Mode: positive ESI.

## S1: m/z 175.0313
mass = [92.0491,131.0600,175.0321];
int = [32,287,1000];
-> The ion is C9H7N2S+. Possibly formed in the source.

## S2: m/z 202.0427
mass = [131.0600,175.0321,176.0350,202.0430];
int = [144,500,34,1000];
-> Level 2: Thiabendazole | C10H7N3S | [M+H]+ | c1ccc2[nH]c(-c3cscn3)nc2c1 Isomers are not excluded. Compound class: Benzimidazoles.

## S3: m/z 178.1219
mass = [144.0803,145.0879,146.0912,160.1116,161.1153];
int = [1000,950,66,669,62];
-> Putatively Mephedrone (C11H15NO, [M+H]+): CNC(C)C(=O)c1ccc(C)cc1. Belongs to Organooxygen compounds. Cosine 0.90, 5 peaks.

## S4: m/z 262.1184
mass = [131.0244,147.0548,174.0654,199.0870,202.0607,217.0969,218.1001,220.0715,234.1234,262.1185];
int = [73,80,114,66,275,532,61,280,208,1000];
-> Peaks explained: 234.1234 C12H16N3O2+, 220.0715 C10H10N3O3+, 217.0969 C12H13N2O2+, 202.0607 C10H8N3O2+. Putatively Imazapyr (C13H15N3O3, [M+H]+): CC(C)C1(C)N=C(c2ncccc2C(=O)O)NC1=O.

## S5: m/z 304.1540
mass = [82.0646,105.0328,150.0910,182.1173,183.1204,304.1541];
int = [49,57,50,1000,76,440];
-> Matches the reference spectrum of Cocaine. Formula C17H21NO4, ion [M+H]+, structure COC(=O)C1C(OC(=O)c2ccccc2)CC2CCC1N2C. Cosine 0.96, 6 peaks.

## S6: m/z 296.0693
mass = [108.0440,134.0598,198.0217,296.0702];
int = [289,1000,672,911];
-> Best structure, with high confidence: Acetyl-sulfamethoxazole, CC(=O)Nc1ccc(S(=O)(=O)Nc2cc(C)on2)cc1 (C12H13N3O4S, [M+H]+). Likely class: Benzene and substituted derivatives.
Chance of each structure for C12H13N3O4S [M+H]+: Acetyl-sulfamethoxazole, CC(=O)Nc1ccc(S(=O)(=O)Nc2cc(C)on2)cc1, p=94%; something else, p=6%

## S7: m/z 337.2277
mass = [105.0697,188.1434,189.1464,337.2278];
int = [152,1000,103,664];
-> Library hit: CCC(=O)N(c1ccccc1)C1CCN(CCc2ccccc2)CC1; C22H28N2O; [M+H]+. Belongs to Piperidines.

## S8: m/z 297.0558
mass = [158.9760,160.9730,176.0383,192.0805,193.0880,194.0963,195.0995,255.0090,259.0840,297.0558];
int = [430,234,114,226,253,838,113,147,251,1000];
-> Best structure, with high confidence: imazalil, C=CCOC(Cn1ccnc1)c1ccc(Cl)cc1Cl (C14H14Cl2N2O, [M+H]+). Likely class: Benzene and substituted derivatives.
Chance of each structure for C14H14Cl2N2O [M+H]+: imazalil, C=CCOC(Cn1ccnc1)c1ccc(Cl)cc1Cl, p=100%; something else, p=0%
